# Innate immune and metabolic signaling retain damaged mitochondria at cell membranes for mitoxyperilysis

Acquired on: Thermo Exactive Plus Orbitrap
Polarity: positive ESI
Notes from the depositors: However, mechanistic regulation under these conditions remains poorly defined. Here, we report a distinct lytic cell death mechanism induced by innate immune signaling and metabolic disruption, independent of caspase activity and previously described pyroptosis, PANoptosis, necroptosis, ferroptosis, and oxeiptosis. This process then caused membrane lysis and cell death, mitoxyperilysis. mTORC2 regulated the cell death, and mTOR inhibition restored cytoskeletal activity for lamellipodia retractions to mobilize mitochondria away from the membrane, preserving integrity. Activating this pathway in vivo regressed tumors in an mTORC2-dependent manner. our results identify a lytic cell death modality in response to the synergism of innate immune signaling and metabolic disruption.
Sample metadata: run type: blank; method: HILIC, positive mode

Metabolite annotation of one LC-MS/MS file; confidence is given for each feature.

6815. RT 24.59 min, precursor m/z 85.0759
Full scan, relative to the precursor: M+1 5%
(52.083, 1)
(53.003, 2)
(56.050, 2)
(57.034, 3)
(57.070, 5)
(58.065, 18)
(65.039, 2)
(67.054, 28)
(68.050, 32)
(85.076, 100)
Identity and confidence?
Ion C4H9N2+, likely [M+H]+ of C4H8N2; structure open. (p = 0.95).
Peaks: 85.076: precursor; 68.050: C4H6N+ (NH3 lost); 58.065: C3H8N+ (HCN lost); 56.050: C3H6N+ (CH3N lost)
Chance of each structure for C4H8N2 [M+H]+: 4-aminobutanenitrile, N#CCCCN, p=11%; not listed, p=89%

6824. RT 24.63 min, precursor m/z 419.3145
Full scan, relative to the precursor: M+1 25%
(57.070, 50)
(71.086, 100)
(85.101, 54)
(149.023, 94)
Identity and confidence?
Formula only (level 4): ion C26H43O4+; adduct uncertain.
Peaks: 149.023: C8H5O3+; 85.101: C6H13+; 71.086: C5H11+; 57.070: C4H9+

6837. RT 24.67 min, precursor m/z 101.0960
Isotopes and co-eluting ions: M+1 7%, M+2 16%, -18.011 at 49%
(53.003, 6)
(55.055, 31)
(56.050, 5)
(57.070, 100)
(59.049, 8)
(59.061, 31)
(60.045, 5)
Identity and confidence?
Ion C6H13O+, likely [M+H]+ of C6H12O; structure open. Likely class: Organooxygen compounds. (p = 0.91).
Peaks: 59.049: C3H7O+ (C3H6 lost); 57.070: C4H9+ (C2H4O lost); 55.055: C4H7+ (C2H6O lost)
Chance of each structure: n-Butyl vinyl ether, C=COCCCC as [M+H]+, p=16%; 2-Butoxyethanol, CCCCOCCO as [M+H-H2O]+, p=4%; 1-ethenoxy-2-methylpropane, C=COCC(C)C as [M+H]+, p=4%; 3-methylpentanal, CCC(C)CC=O as [M+H]+, p=3%; 3,3-Dimethylbutyraldehyde, CC(C)(C)CC=O as [M+H]+, p=3%; not listed, p=70%

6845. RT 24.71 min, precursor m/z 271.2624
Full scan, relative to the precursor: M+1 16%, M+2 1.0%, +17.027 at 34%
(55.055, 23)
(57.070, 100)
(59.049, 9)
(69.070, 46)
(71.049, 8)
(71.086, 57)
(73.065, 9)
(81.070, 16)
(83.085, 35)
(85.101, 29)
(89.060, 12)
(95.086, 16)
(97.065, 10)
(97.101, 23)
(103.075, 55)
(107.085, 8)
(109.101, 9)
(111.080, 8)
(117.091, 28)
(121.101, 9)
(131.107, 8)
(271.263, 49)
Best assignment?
Composition C17H35O2+; not identified further. (p = 1.00).
Peaks: 271.263: precursor; 131.107: C7H15O2+; 121.101: C9H13+; 117.091: C6H13O2+; 111.080: C7H11O+; 109.101: C8H13+; 107.085: C8H11+; 103.075: C5H11O2+; 97.101: C7H13+; 97.065: C6H9O+; 95.086: C7H11+; 85.101: C6H13+; 83.085: C6H11+; 81.070: C6H9+; 73.065: C4H9O+; 71.086: C5H11+; 71.049: C4H7O+; 69.070: C5H9+; 59.049: C3H7O+; 57.070: C4H9+; 55.055: C4H7+

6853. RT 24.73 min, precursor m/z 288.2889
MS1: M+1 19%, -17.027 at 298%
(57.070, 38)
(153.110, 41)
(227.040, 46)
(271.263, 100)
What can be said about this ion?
Composition C17H38NO2+; not identified further. (p = 1.00).
Peaks: 271.263: C17H35O2+ (NH3 lost); 57.070: C4H9+
Chance of each structure for C17H34O2 [M+NH4]+: FA 17:0, CCCCCCCCCCCCCCCCC(=O)O, p=32%; not listed, p=68%

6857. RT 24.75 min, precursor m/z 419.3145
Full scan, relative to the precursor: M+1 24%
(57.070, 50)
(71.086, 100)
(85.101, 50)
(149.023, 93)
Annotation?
The ion is best explained as C26H43O4+.
Peaks: 149.023: C8H5O3+; 85.101: C6H13+; 71.086: C5H11+; 57.070: C4H9+

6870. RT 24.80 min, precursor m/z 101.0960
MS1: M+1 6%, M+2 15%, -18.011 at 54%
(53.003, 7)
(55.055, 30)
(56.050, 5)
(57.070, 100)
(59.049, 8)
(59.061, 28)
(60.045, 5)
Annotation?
Ion C6H13O+, likely [M+H]+ of C6H12O; structure open. (p = 0.91).
Peaks: 59.049: C3H7O+ (C3H6 lost); 57.070: C4H9+ (C2H4O lost); 55.055: C4H7+ (C2H6O lost)
Chance of each structure: n-Butyl vinyl ether, C=COCCCC as [M+H]+, p=16%; 2-Butoxyethanol, CCCCOCCO as [M+H-H2O]+, p=4%; 1-ethenoxy-2-methylpropane, C=COCC(C)C as [M+H]+, p=4%; 3-methylpentanal, CCC(C)CC=O as [M+H]+, p=3%; 3,3-Dimethylbutyraldehyde, CC(C)(C)CC=O as [M+H]+, p=3%; not listed, p=70%

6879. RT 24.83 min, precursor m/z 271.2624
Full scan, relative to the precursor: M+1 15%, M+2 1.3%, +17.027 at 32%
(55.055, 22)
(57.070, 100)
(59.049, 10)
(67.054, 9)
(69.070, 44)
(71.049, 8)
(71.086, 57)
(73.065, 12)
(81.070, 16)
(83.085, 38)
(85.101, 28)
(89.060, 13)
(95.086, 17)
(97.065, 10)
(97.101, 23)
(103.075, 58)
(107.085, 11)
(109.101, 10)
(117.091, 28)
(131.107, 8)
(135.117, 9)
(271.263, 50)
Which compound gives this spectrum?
Ion C17H35O2+, likely [M+H]+ of C17H34O2; structure open. Likely class: Fatty Acyls. (p = 0.99).
Peaks: 271.263: precursor; 135.117: C10H15+; 131.107: C7H15O2+; 117.091: C6H13O2+; 109.101: C8H13+; 107.085: C8H11+; 103.075: C5H11O2+; 97.101: C7H13+; 97.065: C6H9O+; 95.086: C7H11+; 85.101: C6H13+; 83.085: C6H11+; 81.070: C6H9+; 73.065: C4H9O+; 71.086: C5H11+; 71.049: C4H7O+; 69.070: C5H9+; 67.054: C5H7+; 59.049: C3H7O+; 57.070: C4H9+; 55.055: C4H7+
Chance of each structure for C17H34O2 [M+H]+: Methyl hexadecanoate, CCCCCCCCCCCCCCCC(=O)OC, p=26%; not listed, p=74%

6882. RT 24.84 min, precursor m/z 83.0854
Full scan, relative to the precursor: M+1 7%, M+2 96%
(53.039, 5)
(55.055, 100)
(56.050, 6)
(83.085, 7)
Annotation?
Composition C6H11+; not identified further. Possibly formed in the source. (p = 0.99).
Peaks: 83.085: precursor; 55.055: C4H7+ (C2H4 lost); 53.039: C4H5+ (C2H6 lost)

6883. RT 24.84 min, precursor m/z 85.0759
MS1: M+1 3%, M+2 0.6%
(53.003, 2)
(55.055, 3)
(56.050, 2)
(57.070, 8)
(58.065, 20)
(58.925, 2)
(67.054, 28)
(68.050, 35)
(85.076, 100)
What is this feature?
Composition C4H9N2+; not identified further. (p = 1.00).
Peaks: 85.076: precursor; 68.050: C4H6N+ (NH3 lost); 58.065: C3H8N+ (HCN lost); 56.050: C3H6N+ (CH3N lost)

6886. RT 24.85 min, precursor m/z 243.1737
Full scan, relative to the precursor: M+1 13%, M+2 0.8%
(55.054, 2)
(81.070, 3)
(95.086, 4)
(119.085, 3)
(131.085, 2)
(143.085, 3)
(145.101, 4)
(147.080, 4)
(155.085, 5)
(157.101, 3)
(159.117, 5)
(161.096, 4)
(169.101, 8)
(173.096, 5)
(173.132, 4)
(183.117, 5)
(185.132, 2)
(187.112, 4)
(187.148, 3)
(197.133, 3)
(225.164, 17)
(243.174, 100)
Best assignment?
Composition C17H23O+; not identified further. (p = 1.00).
Peaks: 243.174: precursor; 225.164: C17H21+ (H2O lost); 197.133: C15H17+ (C2H6O lost); 187.148: C14H19+ (C3H4O lost); 187.112: C13H15O+ (C4H8 lost); 185.132: C14H17+ (C3H6O lost); 183.117: C14H15+ (C3H8O lost); 173.132: C13H17+ (C4H6O lost); 173.096: C12H13O+ (C5H10 lost); 169.101: C13H13+ (C4H10O lost); 161.096: C11H13O+ (C6H10 lost); 159.117: C12H15+ (C5H8O lost); 157.101: C12H13+ (C5H10O lost); 155.085: C12H11+ (C5H12O lost); 147.080: C10H11O+ (C7H12 lost); 145.101: C11H13+ (C6H10O lost); 143.085: C11H11+; 131.085: C10H11+; 119.085: C9H11+; 95.086: C7H11+; 81.070: C6H9+; 55.054: C4H7+
Chance of each structure: falcarindiol, C=CC(O)C#CC#CC(O)C=CCCCCCCC as [M+H-H2O]+, p=6%; 1,1,4a,6-tetramethyl-2,3,4,9a-tetrahydrofluoren-9-one, Cc1ccc2c(c1)C1(C)CCCC(C)(C)C1C2=O as [M+H]+, p=5%; not listed, p=89%

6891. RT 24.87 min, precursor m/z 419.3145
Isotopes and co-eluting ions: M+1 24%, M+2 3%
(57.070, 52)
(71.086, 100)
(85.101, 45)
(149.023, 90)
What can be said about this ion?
Formula only (level 4): ion C26H43O4+; adduct uncertain.
Peaks: 149.023: C8H5O3+; 85.101: C6H13+; 71.086: C5H11+; 57.070: C4H9+

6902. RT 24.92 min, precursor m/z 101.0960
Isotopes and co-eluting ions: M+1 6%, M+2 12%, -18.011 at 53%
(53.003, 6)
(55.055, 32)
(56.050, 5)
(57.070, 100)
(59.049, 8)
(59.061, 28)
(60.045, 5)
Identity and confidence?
Ion C6H13O+, likely [M+H]+ of C6H12O; structure open. Likely class: Organooxygen compounds. (p = 0.91).
Peaks: 59.049: C3H7O+ (C3H6 lost); 57.070: C4H9+ (C2H4O lost); 55.055: C4H7+ (C2H6O lost)
Chance of each structure: n-Butyl vinyl ether, C=COCCCC as [M+H]+, p=16%; 2-Butoxyethanol, CCCCOCCO as [M+H-H2O]+, p=4%; 1-ethenoxy-2-methylpropane, C=COCC(C)C as [M+H]+, p=4%; 3-methylpentanal, CCC(C)CC=O as [M+H]+, p=3%; 3,3-Dimethylbutyraldehyde, CC(C)(C)CC=O as [M+H]+, p=3%; not listed, p=70%

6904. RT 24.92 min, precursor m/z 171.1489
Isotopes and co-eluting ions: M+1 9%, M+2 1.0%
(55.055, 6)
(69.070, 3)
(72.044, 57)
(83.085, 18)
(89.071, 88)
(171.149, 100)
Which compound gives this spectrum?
Ion C9H19N2O+, likely [M+H]+ of C9H18N2O; structure open. (p = 0.90).
Peaks: 171.149: precursor; 89.071: C3H9N2O+ (C6H10 lost); 83.085: C6H11+ (C3H8N2O lost); 72.044: C3H6NO+ (C6H13N lost); 55.055: C4H7+
Chance of each structure for C9H18N2O [M+H]+: 3-Cyclohexyl-1,1-dimethylurea, CN(C)C(=O)NC1CCCCC1, p=28%; not listed, p=72%

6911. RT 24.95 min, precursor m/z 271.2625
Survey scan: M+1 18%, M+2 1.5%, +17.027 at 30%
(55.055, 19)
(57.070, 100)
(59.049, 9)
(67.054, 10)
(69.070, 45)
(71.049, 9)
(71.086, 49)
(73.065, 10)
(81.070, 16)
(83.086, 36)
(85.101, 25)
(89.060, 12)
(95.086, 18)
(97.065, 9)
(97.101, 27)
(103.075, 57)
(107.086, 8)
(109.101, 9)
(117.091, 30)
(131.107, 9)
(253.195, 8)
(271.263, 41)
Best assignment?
Ion C17H35O2+, likely [M+H]+ of C17H34O2; structure open. Likely class: Fatty Acyls. (p = 0.99).
Peaks: 271.263: precursor; 131.107: C7H15O2+; 117.091: C6H13O2+; 109.101: C8H13+; 107.086: C8H11+; 103.075: C5H11O2+; 97.101: C7H13+; 97.065: C6H9O+; 95.086: C7H11+; 85.101: C6H13+; 83.086: C6H11+; 81.070: C6H9+; 73.065: C4H9O+; 71.086: C5H11+; 71.049: C4H7O+; 69.070: C5H9+; 67.054: C5H7+; 59.049: C3H7O+; 57.070: C4H9+; 55.055: C4H7+
Chance of each structure for C17H34O2 [M+H]+: Methyl hexadecanoate, CCCCCCCCCCCCCCCC(=O)OC, p=26%; not listed, p=74%

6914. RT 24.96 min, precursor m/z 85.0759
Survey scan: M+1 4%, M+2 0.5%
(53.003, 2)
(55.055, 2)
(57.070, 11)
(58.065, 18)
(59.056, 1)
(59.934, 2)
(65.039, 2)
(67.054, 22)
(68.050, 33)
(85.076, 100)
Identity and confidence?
Ion C4H9N2+, likely [M+H]+ of C4H8N2; structure open. (p = 0.95).
Peaks: 85.076: precursor; 68.050: C4H6N+ (NH3 lost); 58.065: C3H8N+ (HCN lost)
Chance of each structure for C4H8N2 [M+H]+: 4-aminobutanenitrile, N#CCCCN, p=11%; not listed, p=89%

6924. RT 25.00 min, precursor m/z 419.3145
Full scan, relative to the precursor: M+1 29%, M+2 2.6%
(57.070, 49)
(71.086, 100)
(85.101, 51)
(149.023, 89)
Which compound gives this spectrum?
Precursor ion composition C26H43O4+; no structure assigned.
Peaks: 149.023: C8H5O3+; 85.101: C6H13+; 71.086: C5H11+; 57.070: C4H9+

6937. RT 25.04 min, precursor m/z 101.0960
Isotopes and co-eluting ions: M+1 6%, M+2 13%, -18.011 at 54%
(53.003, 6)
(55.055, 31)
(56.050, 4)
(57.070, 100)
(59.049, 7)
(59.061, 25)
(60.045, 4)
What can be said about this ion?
Ion C6H13O+, likely [M+H]+ of C6H12O; structure open. Likely class: Organooxygen compounds. (p = 0.91).
Peaks: 59.049: C3H7O+ (C3H6 lost); 57.070: C4H9+ (C2H4O lost); 55.055: C4H7+ (C2H6O lost)
Chance of each structure: n-Butyl vinyl ether, C=COCCCC as [M+H]+, p=16%; 2-Butoxyethanol, CCCCOCCO as [M+H-H2O]+, p=4%; 1-ethenoxy-2-methylpropane, C=COCC(C)C as [M+H]+, p=4%; 3-methylpentanal, CCC(C)CC=O as [M+H]+, p=3%; 3,3-Dimethylbutyraldehyde, CC(C)(C)CC=O as [M+H]+, p=3%; not listed, p=70%

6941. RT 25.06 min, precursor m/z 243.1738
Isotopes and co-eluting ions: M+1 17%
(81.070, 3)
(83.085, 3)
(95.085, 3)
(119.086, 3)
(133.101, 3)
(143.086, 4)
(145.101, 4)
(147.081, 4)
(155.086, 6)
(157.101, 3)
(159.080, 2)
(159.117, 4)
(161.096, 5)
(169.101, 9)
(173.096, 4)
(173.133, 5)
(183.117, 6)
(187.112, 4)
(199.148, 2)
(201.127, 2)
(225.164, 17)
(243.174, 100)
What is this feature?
Composition C17H23O+; not identified further. (p = 1.00).
Peaks: 243.174: precursor; 225.164: C17H21+ (H2O lost); 201.127: C14H17O+ (C3H6 lost); 199.148: C15H19+ (C2H4O lost); 187.112: C13H15O+ (C4H8 lost); 183.117: C14H15+ (C3H8O lost); 173.133: C13H17+ (C4H6O lost); 173.096: C12H13O+ (C5H10 lost); 169.101: C13H13+ (C4H10O lost); 161.096: C11H13O+ (C6H10 lost); 159.117: C12H15+ (C5H8O lost); 159.080: C11H11O+ (C6H12 lost); 157.101: C12H13+ (C5H10O lost); 155.086: C12H11+ (C5H12O lost); 147.081: C10H11O+ (C7H12 lost); 145.101: C11H13+ (C6H10O lost); 143.086: C11H11+; 133.101: C10H13+; 119.086: C9H11+; 95.085: C7H11+; 83.085: C6H11+; 81.070: C6H9+
Chance of each structure: falcarindiol, C=CC(O)C#CC#CC(O)C=CCCCCCCC as [M+H-H2O]+, p=6%; 1,1,4a,6-tetramethyl-2,3,4,9a-tetrahydrofluoren-9-one, Cc1ccc2c(c1)C1(C)CCCC(C)(C)C1C2=O as [M+H]+, p=5%; not listed, p=89%

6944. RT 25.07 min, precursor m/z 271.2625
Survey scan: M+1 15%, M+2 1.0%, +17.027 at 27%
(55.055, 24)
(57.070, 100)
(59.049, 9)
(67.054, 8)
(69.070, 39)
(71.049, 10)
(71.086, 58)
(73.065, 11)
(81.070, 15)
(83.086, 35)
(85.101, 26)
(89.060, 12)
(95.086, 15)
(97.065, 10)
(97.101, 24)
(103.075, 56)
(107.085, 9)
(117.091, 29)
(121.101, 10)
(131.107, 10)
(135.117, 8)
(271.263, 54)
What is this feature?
Ion C17H35O2+, likely [M+H]+ of C17H34O2; structure open. Likely class: Fatty Acyls. (p = 0.99).
Peaks: 271.263: precursor; 135.117: C10H15+; 131.107: C7H15O2+; 121.101: C9H13+; 117.091: C6H13O2+; 107.085: C8H11+; 103.075: C5H11O2+; 97.101: C7H13+; 97.065: C6H9O+; 95.086: C7H11+; 85.101: C6H13+; 83.086: C6H11+; 81.070: C6H9+; 73.065: C4H9O+; 71.086: C5H11+; 71.049: C4H7O+; 69.070: C5H9+; 67.054: C5H7+; 59.049: C3H7O+; 57.070: C4H9+; 55.055: C4H7+
Chance of each structure for C17H34O2 [M+H]+: Methyl hexadecanoate, CCCCCCCCCCCCCCCC(=O)OC, p=26%; not listed, p=74%

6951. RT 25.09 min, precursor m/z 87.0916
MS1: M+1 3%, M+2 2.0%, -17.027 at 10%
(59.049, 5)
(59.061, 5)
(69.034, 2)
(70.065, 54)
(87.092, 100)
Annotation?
Ion C4H11N2+, likely [M+H]+ of C4H10N2; structure open. (p = 0.86).
Peaks: 87.092: precursor; 70.065: C4H8N+ (NH3 lost); 59.061: C2H7N2+ (C2H4 lost)

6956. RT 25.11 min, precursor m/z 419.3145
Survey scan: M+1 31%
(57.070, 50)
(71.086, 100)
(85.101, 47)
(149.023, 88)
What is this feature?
Formula only (level 4): ion C26H43O4+; adduct uncertain.
Peaks: 149.023: C8H5O3+; 85.101: C6H13+; 71.086: C5H11+; 57.070: C4H9+

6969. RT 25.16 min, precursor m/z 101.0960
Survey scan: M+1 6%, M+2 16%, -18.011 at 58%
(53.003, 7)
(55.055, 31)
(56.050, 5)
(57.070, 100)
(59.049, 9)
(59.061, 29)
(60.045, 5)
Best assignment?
Ion C6H13O+, likely [M+H]+ of C6H12O; structure open. Likely class: Organooxygen compounds. (p = 0.91).
Peaks: 59.049: C3H7O+ (C3H6 lost); 57.070: C4H9+ (C2H4O lost); 55.055: C4H7+ (C2H6O lost)
Chance of each structure: n-Butyl vinyl ether, C=COCCCC as [M+H]+, p=16%; 2-Butoxyethanol, CCCCOCCO as [M+H-H2O]+, p=4%; 1-ethenoxy-2-methylpropane, C=COCC(C)C as [M+H]+, p=4%; 3-methylpentanal, CCC(C)CC=O as [M+H]+, p=3%; 3,3-Dimethylbutyraldehyde, CC(C)(C)CC=O as [M+H]+, p=3%; not listed, p=70%

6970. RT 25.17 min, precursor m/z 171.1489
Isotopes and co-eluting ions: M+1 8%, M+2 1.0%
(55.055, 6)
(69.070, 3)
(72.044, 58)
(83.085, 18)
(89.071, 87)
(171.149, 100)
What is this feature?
Ion C9H19N2O+, likely [M+H]+ of C9H18N2O; structure open. (p = 0.90).
Peaks: 171.149: precursor; 89.071: C3H9N2O+ (C6H10 lost); 83.085: C6H11+ (C3H8N2O lost); 72.044: C3H6NO+ (C6H13N lost); 55.055: C4H7+
Chance of each structure for C9H18N2O [M+H]+: 3-Cyclohexyl-1,1-dimethylurea, CN(C)C(=O)NC1CCCCC1, p=28%; not listed, p=72%

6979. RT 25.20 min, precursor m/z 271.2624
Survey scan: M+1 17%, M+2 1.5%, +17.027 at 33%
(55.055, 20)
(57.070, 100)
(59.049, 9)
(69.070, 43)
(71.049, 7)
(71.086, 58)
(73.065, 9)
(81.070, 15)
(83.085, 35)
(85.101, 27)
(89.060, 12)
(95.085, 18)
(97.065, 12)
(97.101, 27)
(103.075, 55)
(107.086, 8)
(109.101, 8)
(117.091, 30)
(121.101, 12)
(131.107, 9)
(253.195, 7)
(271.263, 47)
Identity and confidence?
Ion C17H35O2+, likely [M+H]+ of C17H34O2; structure open. Likely class: Fatty Acyls. (p = 0.99).
Peaks: 271.263: precursor; 131.107: C7H15O2+; 121.101: C9H13+; 117.091: C6H13O2+; 109.101: C8H13+; 107.086: C8H11+; 103.075: C5H11O2+; 97.101: C7H13+; 97.065: C6H9O+; 95.085: C7H11+; 85.101: C6H13+; 83.085: C6H11+; 81.070: C6H9+; 73.065: C4H9O+; 71.086: C5H11+; 71.049: C4H7O+; 69.070: C5H9+; 59.049: C3H7O+; 57.070: C4H9+; 55.055: C4H7+
Chance of each structure for C17H34O2 [M+H]+: Methyl hexadecanoate, CCCCCCCCCCCCCCCC(=O)OC, p=26%; not listed, p=74%
